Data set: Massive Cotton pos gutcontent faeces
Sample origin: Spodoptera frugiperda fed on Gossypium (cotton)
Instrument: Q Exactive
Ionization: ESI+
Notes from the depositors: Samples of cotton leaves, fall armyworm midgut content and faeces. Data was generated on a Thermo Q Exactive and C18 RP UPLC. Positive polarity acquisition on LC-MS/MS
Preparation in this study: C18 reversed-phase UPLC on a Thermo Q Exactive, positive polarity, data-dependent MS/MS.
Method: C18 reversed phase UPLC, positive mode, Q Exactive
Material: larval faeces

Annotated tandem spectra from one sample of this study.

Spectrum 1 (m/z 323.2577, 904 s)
55.0549   25 <C4H7+>
57.0706   34 <C4H9+>
69.0705   85 <C5H9+>
71.0863   22 <C5H11+>
81.0705   66 <C6H9+>
83.0861   63 <C6H11+>
93.0703   16 <C7H9+>
95.0860   93 <C7H11+>
97.1017   57 <C7H13+>
107.0857   17 <C8H11+>
109.1016   100 <C8H13+>
111.1172   35 <C8H15+>
121.1014   28 <C9H13+>
123.1171   59 <C9H15+>
137.1327   31 <C10H17+>
149.1324   27 <C11H17+>
151.1480   16 <C11H19+>
163.1479   19 <C12H19+>
165.1637   22 <C12H21+>
193.1587   16
259.2418   18 <C19H31+>
277.2524   22 <C19H33O+>
Annotation: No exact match. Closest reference: bempedoic acid, CC(C)(CCCCCC(O)CCCCCC(C)(C)C(=O)O)C(=O)O ([M+H-2H2O]+ 309.2424), shifted by +14.0157 (+CH2). Ion formula C20H35O3+. Most simply one more CH2 (methylated form or homolog), position undetermined. The scaffold is a hypothesis.

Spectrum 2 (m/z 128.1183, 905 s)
55.9073   3
58.0658   18 <C3H8N+>
70.0657   24 <C4H8N+>
84.0562   5 <C3H6N3+>
85.0766   12 <C4H9N2+>
86.0607   20
87.0815   4
100.0874   14 <C4H10N3+>
111.0920   100 <C6H11N2+>
128.1183   19 <C6H14N3+ precursor>
Annotation: Ion formula C6H14N3+; adduct and structure open. Confidence 1.00.
Ranked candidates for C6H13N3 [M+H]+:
3-(3-aminopropylamino)propanenitrile, N#CCCNCCCN, p=10%
(2-methyl-1,4,5,6-tetrahydropyrimidin-6-yl)methanamine, CC1=NCCC(CN)N1, p=6%
something else, p=84%

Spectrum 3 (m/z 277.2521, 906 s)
57.0706   8 <C4H9+>
67.0549   7 <C5H7+>
69.0706   20 <C5H9+>
81.0705   26 <C6H9+>
83.0861   11 <C6H11+>
93.0703   19 <C7H9+>
95.0861   30 <C7H11+>
97.1014   10 <C7H13+>
107.0859   13 <C8H11+>
109.1015   27 <C8H13+>
121.1012   19 <C9H13+>
123.1170   13 <C9H15+>
135.1168   19 <C10H15+>
137.1324   12 <C10H17+>
141.9837   7
147.1173   8 <C11H15+>
149.1326   14 <C11H17+>
161.1325   11 <C12H17+>
163.1477   10 <C12H19+>
213.9225   16
259.2420   31 <C19H31+>
277.2525   100 <C19H33O+ precursor>
Annotation: Ion formula C19H33O+; adduct and structure open. Confidence 1.00. May be an in-source fragment of 1.

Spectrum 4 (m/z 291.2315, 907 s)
59.8899   6
67.0549   14 <C5H7+>
69.0704   7 <C5H9+>
79.0548   17 <C6H7+>
81.0704   26 <C6H9+>
93.0705   33 <C7H9+>
95.0861   18 <C7H11+>
107.0860   36 <C8H11+>
109.1015   12 <C8H13+>
121.1013   47 <C9H13+>
133.1010   14 <C10H13+>
135.1171   60 <C10H15+>
149.1327   24 <C11H17+>
159.1165   11 <C12H15+>
163.1484   12 <C12H19+>
177.1267   7
216.8506   17
241.1951   12 <C18H25+>
259.2053   15
264.1462   7
291.2319   100 <C19H31O2+ precursor>
Annotation: Ion formula C19H31O2+; adduct and structure open. Likely class: Fatty Acyls. Confidence 1.00.

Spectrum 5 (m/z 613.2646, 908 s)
87.0400   3
183.2370   3
193.7675   3
266.3261   3
423.2182   5 <C26H31O5+>
439.2122   4 <C26H31O6+>
467.2069   9 <C27H31O7+>
467.2415   4
478.2909   3
481.2233   6 <C28H33O7+>
496.2468   6 <C29H36O7+•>
539.2287   4 <C30H35O9+>
540.2371   21 <C30H36O9+•>
541.2798   5 <C31H41O8+>
551.2652   36 <C32H39O8+>
553.2463   9 <C31H37O9+>
560.4213   3
565.2454   6 <C32H37O9+>
567.2587   17 <C32H39O9+>
569.2756   51 <C32H41O9+>
595.2579   7
613.2656   100 <C33H41O11+ precursor>
Annotation: Formula only (level 4): C33H40O11, [M+H]+.
